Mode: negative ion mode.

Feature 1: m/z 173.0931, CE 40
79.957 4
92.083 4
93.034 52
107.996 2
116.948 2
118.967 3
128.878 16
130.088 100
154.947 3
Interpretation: Ion formula C7H13N2O3-; adduct and structure open. Retention 7.8 min.
Peak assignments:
  93.034 C6H5O- loss of CH8N2O2
  130.088 C6H12NO2- loss of HNCO

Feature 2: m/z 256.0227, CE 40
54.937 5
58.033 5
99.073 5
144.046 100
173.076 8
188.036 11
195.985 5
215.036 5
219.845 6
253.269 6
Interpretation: Likely formula C10H7NO3 ([M-H+HCOONa]-, ion C11H7NNaO5-). Another ion of the same compound would help confirm this. Retention 7.8 min.
Peak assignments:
  144.046 C9H6NO-
  188.036 C10H6NO3- loss of CHNaO2

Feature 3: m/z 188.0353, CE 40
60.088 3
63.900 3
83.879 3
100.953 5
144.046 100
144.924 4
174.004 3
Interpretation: Likely formula C10H7NO3 ([M-H]-, ion C10H6NO3-). Retention 7.9 min.
Peak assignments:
  144.046 C9H6NO- loss of CO2
Candidates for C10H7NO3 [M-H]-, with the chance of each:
  Kynurenic acid, O=C(O)c1cc(=O)c2ccccc2[nH]1: 0.17
  alpha-cyano-4-hydroxycinnamic acid, N#CC(=Cc1ccc(O)cc1)C(=O)O: 0.06
  2-cyano-3-(3-hydroxyphenyl)-2-propenoic acid, N#CC(=Cc1cccc(O)c1)C(=O)O: 0.03
  something else: 0.74

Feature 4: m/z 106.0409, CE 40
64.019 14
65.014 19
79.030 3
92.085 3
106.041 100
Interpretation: Likely formula C5H5N3 ([M-H]-, ion C5H4N3-). Retention 7.8 min.
Peak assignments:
  64.019 C4H2N- loss of CH2N2
  65.014 C3HN2- loss of C2H3N
  79.030 C4H3N2- loss of HCN
  106.041 C5H4N3- precursor
Candidates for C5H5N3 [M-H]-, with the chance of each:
  2-(1-aminoethylidene)propanedinitrile, CC(N)=C(C#N)C#N: 0.06
  CC(CC#N)=NC#N (in silico): 0.05
  something else: 0.89

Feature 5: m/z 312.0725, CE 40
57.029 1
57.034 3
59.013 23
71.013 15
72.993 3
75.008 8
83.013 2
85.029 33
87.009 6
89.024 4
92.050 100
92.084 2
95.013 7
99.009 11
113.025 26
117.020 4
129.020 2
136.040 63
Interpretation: Likely formula C13H15NO8 ([M-H]-, ion C13H14NO8-). Class: Organooxygen compounds. Retention 7.7 min.
Peak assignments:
  59.013 C2H3O2-
  71.013 C3H3O2-
  75.008 C2H3O3-
  85.029 C4H5O2-
  87.009 C3H3O3-
  89.024 C3H5O3-
  92.050 C6H6N-
  95.013 C5H3O2-
  99.009 C4H3O3-
  113.025 C5H5O3-
  117.020 C4H5O4-
  136.040 C7H6NO2-

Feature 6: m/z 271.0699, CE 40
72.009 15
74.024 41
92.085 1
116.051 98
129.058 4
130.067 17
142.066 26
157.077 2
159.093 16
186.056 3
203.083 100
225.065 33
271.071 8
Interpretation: Ion formula C12H12N2NaO4-; adduct and structure open. Class: Indoles and derivatives. Another ion of the same compound would help confirm this. Retention 7.6 min.
Peak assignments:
  72.009 C2H2NO2-
  74.024 C2H4NO2-
  116.051 C8H6N-
  130.067 C9H8N-
  142.066 C10H8N-
  159.093 C10H11N2-
  203.083 C11H11N2O2- loss of CHNaO2
  225.065 C11H10N2NaO2- loss of CH2O2
  271.071 C12H12N2NaO4- precursor

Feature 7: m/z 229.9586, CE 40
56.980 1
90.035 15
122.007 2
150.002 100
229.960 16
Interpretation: Likely formula C7H5NO4S2 ([M-H]-, ion C7H4NO4S2-). Retention 7.9 min.
Peak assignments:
  90.035 C6H4N-
  150.002 C7H4NOS- loss of SO3
  229.960 C7H4NO4S2- precursor

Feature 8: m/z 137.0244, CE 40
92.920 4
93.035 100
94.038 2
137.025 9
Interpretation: Likely formula C7H6O3 ([M-H]-, ion C7H5O3-). Retention 7.9 min.
Peak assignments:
  93.035 C6H5O- loss of CO2
  137.025 C7H5O3- precursor
Candidates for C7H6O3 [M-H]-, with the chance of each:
  Salicylic acid, O=C(O)c1ccccc1O: 0.19
  4-Hydroxybenzoic acid, O=C(O)c1ccc(O)cc1: 0.19
  3-hydroxybenzoic acid, O=C(O)c1cccc(O)c1: 0.05
  something else: 0.57

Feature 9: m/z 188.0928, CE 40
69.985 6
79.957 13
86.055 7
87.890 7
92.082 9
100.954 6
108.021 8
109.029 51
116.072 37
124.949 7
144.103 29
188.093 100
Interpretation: Likely formula C8H15NO4 ([M-H]-, ion C8H14NO4-). Class: Carboxylic acids and derivatives. Retention 7.6 min.
Peak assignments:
  108.021 C6H4O2-•
  109.029 C6H5O2- loss of C2H9NO2
  116.072 C5H10NO2- loss of C3H4O2
  144.103 C7H14NO2- loss of CO2
  188.093 C8H14NO4- precursor
Candidates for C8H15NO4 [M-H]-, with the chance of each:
  1-carboxyethylvaline, CC(NC(C(=O)O)C(C)C)C(=O)O: 0.07
  N-Lactoyl-valine (N-Lac-Val), CC(O)C(=O)NC(C(=O)O)C(C)C: 0.05
  something else: 0.88

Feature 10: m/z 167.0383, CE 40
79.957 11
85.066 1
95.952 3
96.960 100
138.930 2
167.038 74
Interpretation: Likely formula C5H12O4S ([M-H]-, ion C5H11O4S-). Retention 7.8 min.
Peak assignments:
  96.960 HO4S- loss of C5H10
  167.038 C5H11O4S- precursor
Candidates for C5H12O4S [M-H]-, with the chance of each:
  1-pentanol sulfate, CCCCCOS(=O)(=O)O: 0.13
  something else: 0.87

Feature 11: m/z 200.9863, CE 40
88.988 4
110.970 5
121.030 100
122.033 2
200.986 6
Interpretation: Likely formula C7H6O5S ([M-H]-, ion C7H5O5S-). Retention 7.8 min.
Peak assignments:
  88.988 C2HO4-
  121.030 C7H5O2- loss of SO3
  200.986 C7H5O5S- precursor
Candidates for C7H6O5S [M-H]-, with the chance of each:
  benzoic acid sulfate, O=C(OS(=O)(=O)O)c1ccccc1: 0.13
  O=Cc1cccc(OS(=O)(=O)O)c1: 0.04
  something else: 0.83

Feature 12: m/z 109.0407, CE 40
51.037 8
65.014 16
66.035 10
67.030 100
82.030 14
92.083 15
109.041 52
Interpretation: Likely formula C5H6N2O ([M-H]-, ion C5H5N2O-). Retention 7.9 min.
Peak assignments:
  65.014 C3HN2- loss of C2H4O
  66.035 C4H4N- loss of HNCO
  67.030 C3H3N2- loss of C2H2O
  82.030 C4H4NO- loss of HCN
  109.041 C5H5N2O- precursor
Candidates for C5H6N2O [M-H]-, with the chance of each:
  N-[(Z)-2-cyanoethenyl]acetamide, CC(=O)NC=CC#N: 0.43
  N-(1-cyanoethenyl)acetamide, C=C(C#N)NC(C)=O: 0.08
  something else: 0.49

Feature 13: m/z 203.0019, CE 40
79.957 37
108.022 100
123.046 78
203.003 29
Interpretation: Likely formula C7H8O5S ([M-H]-, ion C7H7O5S-). Class: Organic sulfuric acids and derivatives. Retention 7.8 min.
Peak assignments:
  108.022 C6H4O2-•
  123.046 C7H7O2- loss of SO3
  203.003 C7H7O5S- precursor
Candidates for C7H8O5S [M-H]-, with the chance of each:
  2-Methoxyphenol sulfate, COc1ccccc1OS(=O)(=O)O: 0.26
  3-Methoxyphenol sulfate, COc1cccc(OS(=O)(=O)O)c1: 0.07
  something else: 0.67

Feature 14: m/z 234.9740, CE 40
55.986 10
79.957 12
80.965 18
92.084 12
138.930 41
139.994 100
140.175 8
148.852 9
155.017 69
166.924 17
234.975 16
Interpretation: Likely formula C7H8O5S2 ([M-H]-, ion C7H7O5S2-). Class: Organic sulfuric acids and derivatives. Retention 7.6 min.
Peak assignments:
  80.965 HO3S-
  139.994 C6H4O2S-•
  155.017 C7H7O2S- loss of SO3
  234.975 C7H7O5S2- precursor

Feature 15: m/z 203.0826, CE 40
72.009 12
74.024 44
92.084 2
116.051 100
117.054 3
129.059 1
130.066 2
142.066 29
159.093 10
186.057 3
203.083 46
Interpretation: Level 2: Tryptophan | C11H12N2O2 | [M-H]- | NC(Cc1c[nH]c2ccccc12)C(=O)O. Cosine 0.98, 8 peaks. Retention 7.6 min.
Peak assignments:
  72.009 C2H2NO2-
  74.024 C2H4NO2- glycinate
  116.051 C8H6N- loss of C3H5NO2
  130.066 C9H8N- loss of C2H3NO2
  142.066 C10H8N- loss of CH3NO2
  159.093 C10H11N2- loss of CO2
  186.057 C11H8NO2- loss of NH3
  203.083 C11H11N2O2- precursor

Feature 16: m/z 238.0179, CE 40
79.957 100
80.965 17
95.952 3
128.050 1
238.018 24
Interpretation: Likely formula C10H9NO4S ([M-H]-, ion C10H8NO4S-). Retention 7.4 min.
Peak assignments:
  80.965 HO3S-
  238.018 C10H8NO4S- precursor

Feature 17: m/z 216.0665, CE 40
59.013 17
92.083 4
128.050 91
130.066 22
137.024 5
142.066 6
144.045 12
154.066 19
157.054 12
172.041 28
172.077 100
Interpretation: Likely formula C12H11NO3 ([M-H]-, ion C12H10NO3-). Retention 7.5 min.
Peak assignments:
  59.013 C2H3O2-
  128.050 C9H6N- loss of C3H4O3
  130.066 C9H8N- loss of C3H2O3
  137.024 C7H5O3- loss of C5H5N
  142.066 C10H8N- loss of C2H2O3
  144.045 C9H6NO- loss of C3H4O2
  154.066 C11H8N- loss of CH2O3
  157.054 C10H7NO-•
  172.041 C10H6NO2- loss of C2H4O
  172.077 C11H10NO- loss of CO2
Candidates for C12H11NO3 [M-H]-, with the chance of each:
  4-(1H-indol-3-yl)-3-oxobutanoic acid, O=C(O)CC(=O)Cc1c[nH]c2ccccc12 (in silico): 0.05
  2'-methyl-1,2-dihydrospiro[indole-3,3'-oxolane]-2,5'-dione, CC1OC(=O)CC12C(=O)Nc1ccccc12: 0.04
  4-(1-hydroxyethyl)quinoline-2-carboxylic acid, CC(O)c1cc(C(=O)O)nc2ccccc12: 0.04
  3-hydroxy-3-quinolin-4-ylpropanoic acid, O=C(O)CC(O)c1ccnc2ccccc12: 0.03
  something else: 0.84

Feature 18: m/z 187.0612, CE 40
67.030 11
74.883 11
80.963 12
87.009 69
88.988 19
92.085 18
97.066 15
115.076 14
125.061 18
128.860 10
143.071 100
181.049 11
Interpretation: Likely formula C8H12O5 ([M-H]-, ion C8H11O5-). Retention 7.3 min.
Peak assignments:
  87.009 C3H3O3-
  88.988 C2HO4- loss of C6H10O
  97.066 C6H9O- loss of C2H2O4
  115.076 C6H11O2- loss of C2O3
  125.061 C7H9O2- loss of CH2O3
  143.071 C7H11O3- loss of CO2

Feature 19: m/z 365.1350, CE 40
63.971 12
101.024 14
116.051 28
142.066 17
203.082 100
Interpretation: Likely formula C17H22N2O7 ([M-H]-, ion C17H21N2O7-). Class: Carboxylic acids and derivatives. Retention 7.5 min.
Peak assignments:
  101.024 C4H5O3-
  116.051 C8H6N-
  142.066 C10H8N-
  203.082 C11H11N2O2-
Candidates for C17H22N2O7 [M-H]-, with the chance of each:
  1-beta-D-Glucopyranosyl-L-tryptophan, NC(Cc1cn(C2OC(CO)C(O)C(O)C2O)c2ccccc12)C(=O)O: 0.07
  N-(1-Deoxy-1-fructosyl)tryptophan, O=C(O)C(Cc1c[nH]c2ccccc12)NCC1(O)OC(CO)C(O)C1O: 0.05
  NC(Cc1c[nH]c2ccccc12)C(=O)OCC1OC(O)C(O)C(O)C1O: 0.05
  NC(Cc1c[nH]c2ccccc12)C(=O)OCC1OC(O)(CO)C(O)C1O: 0.03
  NC(Cc1c[nH]c2ccccc12)C(=O)OC1C(O)OC(CO)C(O)C1O: 0.03
  something else: 0.77

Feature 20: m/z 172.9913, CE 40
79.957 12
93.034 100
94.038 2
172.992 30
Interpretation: C6H6O4S, seen as [M-H]-; assigned to Phenylsulfate, O=S(=O)(O)Oc1ccccc1. Class: Organic sulfuric acids and derivatives. Retention 7.4 min.
Peak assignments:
  93.034 C6H5O- loss of SO3
  172.992 C6H5O4S- precursor
Candidates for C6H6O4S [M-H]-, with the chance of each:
  Phenylsulfate, O=S(=O)(O)Oc1ccccc1: 0.94
  something else: 0.06

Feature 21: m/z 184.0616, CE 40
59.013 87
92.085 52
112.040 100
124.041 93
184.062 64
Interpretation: Ion formula C8H10NO4-; adduct and structure open. Retention 7.7 min.
Peak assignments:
  59.013 C2H3O2-
  112.040 C5H6NO2- loss of C3H4O2
  124.041 C6H6NO2- loss of C2H4O2
  184.062 C8H10NO4- precursor

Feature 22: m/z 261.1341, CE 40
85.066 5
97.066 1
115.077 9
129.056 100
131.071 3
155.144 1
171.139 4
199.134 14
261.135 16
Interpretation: Likely formula C12H22O6 ([M-H]-, ion C12H21O6-). Class: Fatty Acyls. Retention 7.4 min.
Peak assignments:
  85.066 C5H9O-
  115.077 C6H11O2-
  129.056 C6H9O3-
  199.134 C11H19O3- loss of CH2O3
  261.135 C12H21O6- precursor
Candidates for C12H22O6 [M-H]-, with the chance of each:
  2,3-dihydroxy-2,3-bis(2-methylpropyl)butanedioic acid, CC(C)CC(O)(C(=O)O)C(O)(CC(C)C)C(=O)O: 0.11
  2,3-dibutyl-2,3-dihydroxybutanedioic acid, CCCCC(O)(C(=O)O)C(O)(CCCC)C(=O)O: 0.11
  2,3-di(butan-2-yl)-2,3-dihydroxybutanedioic acid, CCC(C)C(O)(C(=O)O)C(O)(C(=O)O)C(C)CC: 0.04
  something else: 0.74

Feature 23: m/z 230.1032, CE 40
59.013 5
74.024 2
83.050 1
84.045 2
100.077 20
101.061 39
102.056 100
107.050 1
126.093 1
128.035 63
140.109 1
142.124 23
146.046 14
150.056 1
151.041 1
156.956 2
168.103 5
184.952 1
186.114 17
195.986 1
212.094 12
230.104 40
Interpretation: Ion formula C10H16NO5-; adduct and structure open. Retention 7.6 min.
Peak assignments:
  59.013 C2H3O2-
  100.077 C5H10NO-
  101.061 C5H9O2-
  102.056 C4H8NO2-
  128.035 C5H6NO3-
  142.124 C8H16NO- loss of C2O4
  146.046 C5H8NO4- loss of C5H8O
  168.103 C9H14NO2- loss of CH2O3
  186.114 C9H16NO3- loss of CO2
  212.094 C10H14NO4- loss of H2O
  230.104 C10H16NO5- precursor

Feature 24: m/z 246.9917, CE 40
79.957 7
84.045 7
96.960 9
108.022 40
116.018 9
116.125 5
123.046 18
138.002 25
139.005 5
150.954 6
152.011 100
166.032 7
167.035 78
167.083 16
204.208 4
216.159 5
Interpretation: Likely formula C8H8O7S ([M-H]-, ion C8H7O7S-). Retention 7.6 min.
Peak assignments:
  96.960 HO4S-
  108.022 C6H4O2-•
  123.046 C7H7O2-
  152.011 C7H4O4-•
  167.035 C8H7O4- loss of SO3
Candidates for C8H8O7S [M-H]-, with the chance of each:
  vanillic acid sulfateacid lactone, COc1cc(C(=O)O)ccc1OS(=O)(=O)O: 0.19
  4-methoxy-3-(sulfooxy)benzoic acid, COc1ccc(C(=O)O)cc1OS(=O)(=O)O: 0.16
  something else: 0.65

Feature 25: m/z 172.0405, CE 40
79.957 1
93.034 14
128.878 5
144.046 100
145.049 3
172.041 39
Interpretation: Likely formula C10H7NO2 ([M-H]-, ion C10H6NO2-). Retention 7.7 min.
Peak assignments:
  144.046 C9H6NO- loss of CO
  172.041 C10H6NO2- precursor

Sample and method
Sample origin: Canis lupus familiaris
Instrument: Thermo Q Exactive Orbitrap
Material: serum
Sample: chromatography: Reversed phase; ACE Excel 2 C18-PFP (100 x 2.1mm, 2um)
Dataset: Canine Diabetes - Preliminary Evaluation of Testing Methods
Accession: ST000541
